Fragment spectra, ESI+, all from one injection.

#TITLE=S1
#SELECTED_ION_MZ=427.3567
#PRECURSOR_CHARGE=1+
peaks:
55.055[16] <C4H7+>
57.070[17] <C4H9+>
69.070[22] <C5H9+>
71.086[11] <C5H11+>
81.070[19] <C6H9+>
83.086[96] <C6H11+>
95.086[29] <C7H11+>
97.101[9] <C7H13+>
109.101[14] <C8H13+>
119.086[13] <C9H11+>
121.101[15] <C9H13+>
133.101[29] <C10H13+>
177.128[13] <C12H17O+>
189.164[10] <C14H21+>
201.127[9] <C14H17O+>
253.194[14] <C19H25+>
409.347[100] <C29H45O+ loss of H2O>
410.351[18]
Result: The ion is C29H47O2+. It comes off at 7.3 min.

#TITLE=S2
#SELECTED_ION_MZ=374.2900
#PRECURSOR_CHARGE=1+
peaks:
69.070[4] <C5H9+>
72.045[35] <C3H6NO+>
74.060[8] <C3H8NO+>
76.040[11] <C2H6NO2+>
81.070[5] <C6H9+>
88.039[19] <C3H6NO2+>
95.085[4] <C7H11+>
107.086[5] <C8H11+>
118.050[100] <C4H8NO3+>
280.265[5]
310.277[5]
338.267[8]
356.280[10] <C20H38NO4+ loss of H2O>
374.289[42] <C20H40NO5+ (precursor)>
Result: Likely formula C20H39NO5 ([M+H]+, ion C20H40NO5+). It comes off at 5.6 min.

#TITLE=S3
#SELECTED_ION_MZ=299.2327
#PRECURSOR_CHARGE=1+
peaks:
55.018[9] <C3H3O+>
55.055[6] <C4H7+>
59.061[10] <C2H7N2+>
69.070[14] <C5H9+>
81.070[12] <C6H9+>
83.086[9] <C6H11+>
95.086[10] <C7H11+>
96.044[8] <C5H6NO+>
97.101[9] <C7H13+>
107.086[5] <C8H11+>
111.117[6] <C8H15+>
121.101[14] <C9H13+>
195.175[17] <C13H23O+>
253.227[11] <C15H29N2O+ loss of CH2O2>
281.222[6] <C16H29N2O2+ loss of H2O>
282.206[100] <C16H28NO3+ loss of NH3>
283.210[10]
299.234[26] <C16H31N2O3+ (precursor)>
Result: The ion is C16H31N2O3+. It comes off at 5.0 min.

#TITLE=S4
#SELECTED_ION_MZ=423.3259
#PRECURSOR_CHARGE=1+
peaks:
95.085[44] <C7H11+>
97.065[33] <C6H9O+>
107.086[29] <C8H11+>
109.101[29] <C8H13+>
119.086[44] <C9H11+>
121.101[30] <C9H13+>
133.101[33] <C10H13+>
145.101[37] <C11H13+>
147.117[30] <C11H15+>
159.118[40] <C12H15+>
161.096[30] <C11H13O+>
173.133[43] <C13H17+>
175.149[35] <C13H19+>
187.148[36] <C14H19+>
199.148[41] <C15H19+>
217.159[26] <C15H21O+>
405.315[30] <C29H41O+ loss of H2O>
423.324[100] <C29H43O2+ (precursor)>
Result: The ion is C29H43O2+. It comes off at 6.7 min.

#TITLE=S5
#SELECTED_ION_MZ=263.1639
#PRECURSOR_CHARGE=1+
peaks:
79.055[7] <C6H7+>
81.070[8] <C6H9+>
93.070[9] <C7H9+>
95.086[7] <C7H11+>
105.070[9] <C8H9+>
107.085[6] <C8H11+>
119.086[11] <C9H11+>
121.101[9] <C9H13+>
133.101[12] <C10H13+>
147.080[11] <C10H11O+>
159.116[6] <C12H15+>
161.096[13] <C11H13O+>
189.091[8] <C12H13O2+ loss of C4H10O>
203.143[8] <C14H19O+ loss of C2H4O2>
207.101[7] <C12H15O3+ loss of C4H8>
245.154[7] <C16H21O2+ loss of H2O>
245.190[9]
263.164[100] <C16H23O3+ (precursor)>
Result: The ion is C16H23O3+. It comes off at 4.6 min.
Possible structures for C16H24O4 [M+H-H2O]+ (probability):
  CC1CCCC=CC2CC(O)CC2C(O)C=CC(=O)O1 0.17
  other 0.83

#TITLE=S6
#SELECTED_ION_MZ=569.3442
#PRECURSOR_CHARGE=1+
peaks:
127.000[50] <C3H4NaO4+>
465.334[86] <C29H46NaO3+>
466.337[15]
525.356[5] <C31H50NaO5+ loss of CO2>
569.345[100] <C32H50NaO7+ (precursor)>
Result: Likely formula C32H50O7 ([M+Na]+, ion C32H50NaO7+). It comes off at 5.5 min.

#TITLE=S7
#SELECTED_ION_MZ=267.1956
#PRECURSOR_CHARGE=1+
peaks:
81.070[22] <C6H9+>
83.086[33] <C6H11+>
93.070[24] <C7H9+>
95.086[29] <C7H11+>
107.086[21] <C8H11+>
119.085[24] <C9H11+>
121.101[65] <C9H13+>
123.080[15] <C8H11O+>
133.101[50] <C10H13+>
135.117[25] <C10H15+>
137.096[73] <C9H13O+>
147.117[23] <C11H15+>
149.096[19] <C10H13O+>
151.112[44] <C10H15O+>
213.163[27] <C16H21+ loss of 3 H2O>
231.175[39] <C16H23O+ loss of 2 H2O>
249.185[100] <C16H25O2+ loss of H2O>
267.195[36] <C16H27O3+ (precursor)>
Result: The ion is C16H27O3+. It comes off at 4.4 min.

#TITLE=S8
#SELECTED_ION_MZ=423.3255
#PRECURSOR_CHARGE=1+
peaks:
81.070[48] <C6H9+>
95.086[84] <C7H11+>
107.086[41] <C8H11+>
109.101[48] <C8H13+>
119.086[67] <C9H11+>
121.101[50] <C9H13+>
145.101[79] <C11H13+>
147.116[53] <C11H15+>
161.132[52] <C12H17+>
173.132[54] <C13H17+>
175.148[68] <C13H19+>
177.164[72] <C13H21+>
187.148[81] <C14H19+>
189.163[55] <C14H21+>
201.163[58] <C15H21+>
203.179[58] <C15H23+>
233.154[61] <C15H21O2+>
423.324[100] <C29H43O2+ (precursor)>
Result: The ion is C29H43O2+. It comes off at 5.8 min.

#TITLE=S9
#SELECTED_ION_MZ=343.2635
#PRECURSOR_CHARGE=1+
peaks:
67.055[15] <C5H7+>
81.070[29] <C6H9+>
95.086[51] <C7H11+>
107.085[24] <C8H11+>
109.101[100] <C8H13+>
119.085[15] <C9H11+>
121.101[56] <C9H13+>
123.117[25] <C9H15+>
133.101[21] <C10H13+>
137.132[16] <C10H17+>
147.117[18] <C11H15+>
161.133[89] <C12H17+>
171.117[18] <C13H15+>
173.133[25] <C13H17+>
175.148[17] <C13H19+>
185.133[17] <C14H17+>
221.154[30] <C14H21O2+>
343.264[49] <C23H35O2+ (precursor)>
Result: The ion is C23H35O2+. It comes off at 6.3 min.

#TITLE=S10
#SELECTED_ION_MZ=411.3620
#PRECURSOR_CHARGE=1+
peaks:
81.070[44] <C6H9+>
95.086[89] <C7H11+>
107.086[41] <C8H11+>
109.101[100] <C8H13+>
119.085[33] <C9H11+>
121.101[63] <C9H13+>
123.117[40] <C9H15+>
133.101[44] <C10H13+>
135.117[40] <C10H15+>
147.117[39] <C11H15+>
149.133[36] <C11H17+>
163.148[28] <C12H19+>
175.148[39] <C13H19+>
177.164[39] <C13H21+>
189.163[38] <C14H21+>
203.180[62] <C15H23+>
393.353[27]
411.362[94] <C29H47O+ (precursor)>
Result: Level 3: related to the [M+H-H2O]+ ion of Beta-Boswellic acid, CC1CCC2(C)CCC3(C)C(=CCC4C5(C)CCC(O)C(C)(C(=O)O)C5CCC43C)C2C1C, with -CO (-27.9949 Da). Ion formula C29H47O+. Treat the relationship as a lead only. It comes off at 7.9 min.

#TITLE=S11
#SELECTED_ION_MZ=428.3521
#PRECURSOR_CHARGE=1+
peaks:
86.060[8] <C4H8NO+>
93.070[5] <C7H9+>
95.085[5] <C7H11+>
100.076[4] <C5H10NO+>
105.070[5] <C8H9+>
107.086[6] <C8H11+>
109.101[4] <C8H13+>
112.075[6] <C6H10NO+>
119.085[4] <C9H11+>
121.102[4] <C9H13+>
133.065[42] <C9H9O+>
133.101[6] <C10H13+>
147.117[7] <C11H15+>
149.096[4] <C10H13O+>
149.133[4] <C11H17+>
159.117[5] <C12H15+>
161.132[4] <C12H17+>
428.353[100] <C28H46NO2+ (precursor)>
Result: The ion is C28H46NO2+. It comes off at 4.7 min.

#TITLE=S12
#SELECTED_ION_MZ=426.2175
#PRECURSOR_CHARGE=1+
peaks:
91.054[22] <C7H7+>
93.070[5] <C7H9+>
95.086[4] <C7H11+>
109.101[4] <C8H13+>
121.100[5] <C9H13+>
147.116[4] <C11H15+>
161.133[5] <C12H17+>
177.164[4] <C13H21+>
217.121[6]
226.098[5] <C13H12N3O+>
251.153[5]
308.176[10] <C19H22N3O+>
317.152[12] <C20H19N3O+•>
408.153[5]
408.207[100] <C27H26N3O+ loss of H2O>
409.211[15]
426.219[7] <C27H28N3O2+ (precursor)>
Result: Likely formula C27H27N3O2 ([M+H]+, ion C27H28N3O2+). It comes off at 5.3 min.

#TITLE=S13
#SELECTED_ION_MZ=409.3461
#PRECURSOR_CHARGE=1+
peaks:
81.070[29] <C6H9+>
95.086[57] <C7H11+>
107.085[42] <C8H11+>
109.101[44] <C8H13+>
119.086[47] <C9H11+>
121.101[34] <C9H13+>
133.101[35] <C10H13+>
135.117[30] <C10H15+>
145.101[27] <C11H13+>
147.117[31] <C11H15+>
149.133[30] <C11H17+>
159.117[36] <C12H15+>
161.133[28] <C12H17+>
173.132[26] <C13H17+>
175.149[32] <C13H19+>
177.164[26] <C13H21+>
201.164[75] <C15H21+>
409.348[100] <C29H45O+ (precursor)>
Result: The ion is C29H45O+. It comes off at 5.9 min.

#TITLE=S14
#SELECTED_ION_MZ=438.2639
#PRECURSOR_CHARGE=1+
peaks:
79.054[4] <C6H7+>
95.085[3] <C7H11+>
103.055[8] <C8H7+>
107.049[5] <C7H7O+>
107.085[3] <C8H11+>
119.086[5] <C9H11+>
131.049[7] <C9H7O+>
144.102[12] <C7H14NO2+>
145.101[3] <C11H13+>
159.116[3] <C12H15+>
173.132[3] <C13H17+>
177.164[3] <C13H21+>
187.148[3] <C14H19+>
272.200[10] <C18H26NO+>
290.211[7] <C18H28NO2+>
420.253[38] <C27H34NO3+ loss of H2O>
421.255[5]
438.264[100] <C27H36NO4+ (precursor)>
Result: Best ion formula, uncertain: C27H36NO4+. It comes off at 4.7 min.

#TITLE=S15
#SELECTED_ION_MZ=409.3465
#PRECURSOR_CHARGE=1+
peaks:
81.070[16] <C6H9+>
95.086[24] <C7H11+>
107.086[16] <C8H11+>
109.101[20] <C8H13+>
121.101[20] <C9H13+>
135.117[16] <C10H15+>
147.117[16] <C11H15+>
149.132[14] <C11H17+>
159.117[22] <C12H15+>
163.149[17] <C12H19+>
175.148[21] <C13H19+>
177.164[31] <C13H21+>
187.148[19] <C14H19+>
189.164[22] <C14H21+>
201.164[54] <C15H21+>
203.179[16] <C15H23+>
215.179[24] <C16H23+>
409.347[100] <C29H45O+ (precursor)>
Result: The ion is C29H45O+. It comes off at 7.9 min.

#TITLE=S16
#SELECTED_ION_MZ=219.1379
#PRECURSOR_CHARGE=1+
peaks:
81.070[8] <C6H9+>
93.070[13] <C7H9+>
105.070[10] <C8H9+>
107.086[7] <C8H11+>
119.086[10] <C9H11+>
121.101[40] <C9H13+ loss of C5H6O2>
125.060[8] <C7H9O2+ loss of C7H10>
131.085[8] <C10H11+ loss of C4H8O2>
135.117[9] <C10H15+ loss of C4H4O2>
145.101[14] <C11H13+ loss of C3H6O2>
159.117[31] <C12H15+ loss of C2H4O2>
161.133[10] <C12H17+ loss of C2H2O2>
172.951[8]
173.133[24] <C13H17+ loss of CH2O2>
183.118[8] <C14H15+ loss of 2 H2O>
201.128[11] <C14H17O+ loss of H2O>
201.164[7]
219.138[100] <C14H19O2+ (precursor)>
Result: The ion is C14H19O2+. It comes off at 4.9 min.

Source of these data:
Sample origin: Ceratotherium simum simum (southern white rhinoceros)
MS platform: Q Exactive
Latitude and longitude as deposited: 32.88 N, 117.23 W
Sex: female
Setting: zoo
Material: feces
Health: healthy
Extract: methanol-water (1:1)
Method: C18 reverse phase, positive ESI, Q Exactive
Title: SD Zoo - Rhino fecal samples 2019
